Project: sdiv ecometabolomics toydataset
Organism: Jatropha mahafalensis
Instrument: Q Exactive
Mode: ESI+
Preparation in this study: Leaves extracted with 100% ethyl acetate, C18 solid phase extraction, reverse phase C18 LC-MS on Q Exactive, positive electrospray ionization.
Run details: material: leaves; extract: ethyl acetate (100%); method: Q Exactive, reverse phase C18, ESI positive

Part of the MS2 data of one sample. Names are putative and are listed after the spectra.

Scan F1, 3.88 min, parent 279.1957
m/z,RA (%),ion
251.201,100,C16H27O2+ (CO lost)
111.045,77,C6H7O2+
279.196,67,precursor
69.071,62,C5H9+
95.086,55,C7H11+
81.071,54,C6H9+
233.190,53,C16H25O+ (CH2O2 lost)
125.060,53,C7H9O2+
121.102,43,
67.055,37,C5H7+
107.086,35,C8H11+
93.071,34,C7H9+
135.117,33,C10H15+
83.086,33,C6H11+
123.117,31,C9H15+
109.102,30,C8H13+
177.128,29,C12H17O+
55.055,26,C4H7+
Scan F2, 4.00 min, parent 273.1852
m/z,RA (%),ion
273.185,100,precursor
255.175,47,C18H23O+ (H2O lost)
187.112,45,C13H15O+ (C5H10O lost)
145.101,45,C11H13+
147.081,42,C10H11O+
161.096,42,C11H13O+
185.096,38,C13H13O+ (C5H12O lost)
199.112,25,C14H15O+ (C4H10O lost)
105.071,22,C8H9+
95.086,21,C7H11+
171.118,21,C13H15+
81.071,21,C6H9+
131.086,21,C10H11+
119.086,20,C9H11+
157.102,20,C12H13+
93.070,20,C7H9+
121.065,19,C8H9O+
55.055,18,C4H7+
Scan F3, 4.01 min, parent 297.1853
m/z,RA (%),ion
297.185,100,precursor
255.138,21,C17H19O2+ (C3H6 lost)
279.175,13,C20H23O+ (H2O lost)
133.102,11,
209.133,11,C16H17+ (C4H8O2 lost)
81.071,11,C6H9+
145.101,10,C11H13+
187.148,10,C14H19+
147.117,10,C11H15+
237.129,9,C17H17O+ (C3H8O lost)
241.124,9,C16H17O2+ (C4H8 lost)
95.086,9,C7H11+
279.232,9,
119.086,8,C9H11+
109.102,8,C8H13+
269.190,8,C19H25O+ (CO lost)
67.055,8,C5H7+
185.133,8,C14H17+
Scan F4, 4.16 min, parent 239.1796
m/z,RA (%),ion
239.180,100,precursor
157.101,89,C12H13+ (C6H10 lost)
95.086,73,C7H11+
105.070,71,C8H9+
183.117,41,C14H15+ (C4H8 lost)
143.086,34,C11H11+ (C7H12 lost)
145.101,22,C11H13+ (C7H10 lost)
109.102,21,C8H13+
197.133,19,C15H17+ (C3H6 lost)
169.102,18,C13H13+ (C5H10 lost)
155.086,15,C12H11+ (C6H12 lost)
81.071,14,C6H9+
131.086,13,C10H11+
119.086,10,C9H11+
67.055,8,C5H7+
121.102,8,
133.101,7,
93.070,4,C7H9+
Scan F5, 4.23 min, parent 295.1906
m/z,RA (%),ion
137.060,100,C8H9O2+
277.180,58,C17H25O3+ (H2O lost)
81.070,16,C6H9+
111.044,13,C6H7O2+
249.185,10,C16H25O2+ (CH2O2 lost)
231.174,10,C16H23O+ (CH2O2 + H2O lost)
203.179,8,
109.065,8,C7H9O+
93.070,7,C7H9+
135.116,7,C10H15+
95.086,7,C7H11+
69.071,6,C5H9+
147.116,6,
67.055,5,C5H7+
277.214,5,
79.055,5,C6H7+
107.086,5,C8H11+
133.101,5,
Scan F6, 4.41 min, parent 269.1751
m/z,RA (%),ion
81.071,100,C6H9+
269.174,92,precursor
67.055,72,C5H7+
93.071,72,C7H9+
149.133,44,C11H17+
107.086,42,C8H11+
95.086,38,C7H11+
79.055,35,C6H7+
69.071,31,C5H9+
159.117,28,C12H15+
83.086,27,C6H11+
121.102,25,
57.035,25,C3H5O+
155.107,19,C9H15O2+
131.086,17,C10H11+
91.055,15,C7H7+
97.066,14,C6H9O+
177.128,14,C12H17O+ (C3H8O3 lost)
Scan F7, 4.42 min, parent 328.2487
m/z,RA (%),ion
93.071,100,C7H9+
275.202,94,C18H27O2+ (2 H2O + NH3 lost)
81.071,64,C6H9+
79.055,59,C6H7+
107.086,58,C8H11+
95.086,57,C7H11+
67.055,53,C5H7+
105.071,51,C8H9+
133.102,48,
121.102,43,
91.055,41,C7H7+
109.102,38,C8H13+
119.086,36,C9H11+
69.071,34,C5H9+
147.118,26,C11H15+
83.087,25,C6H11+
159.117,25,C12H15+
145.102,22,C11H13+
Scan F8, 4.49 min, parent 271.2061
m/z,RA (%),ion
271.207,100,precursor
225.164,52,C17H21+ (C2H6O lost)
131.086,38,C10H11+
243.175,30,C17H23O+ (C2H4 lost)
81.071,17,C6H9+
155.086,13,C12H11+
145.101,12,C11H13+
183.117,12,C14H15+ (C5H12O lost)
95.086,11,C7H11+
157.101,10,C12H13+
143.086,9,C11H11+
105.071,8,C8H9+
185.133,8,C14H17+ (C5H10O lost)
169.102,7,C13H13+
109.102,7,C8H13+
253.196,6,C19H25+ (H2O lost)
119.086,5,C9H11+
67.055,5,C5H7+

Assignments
F1 (279.1957): Ion formula C17H27O3+; adduct and structure open.
F2 (273.1852): Ion formula C18H25O2+; adduct and structure open.
F3 (297.1853): Ion formula C20H25O2+; adduct and structure open.
F4 (239.1796): Ion formula C18H23+; adduct and structure open.
F5 (295.1906): Ion formula C17H27O4+; adduct and structure open.
F6 (269.1751): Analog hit: Dodecanedioic acid | O=C(O)CCCCCCCCCCC(=O)O | [M+H-H2O]+ | delta +56.0262 | +C3H4O. That gives C15H25O4+. The scaffold is a hypothesis.
F7 (328.2487): Ion C18H34NO4+, likely [M+NH4]+ of C18H30O4; structure open.
F8 (271.2061): Ion formula C19H27O+; adduct and structure open.
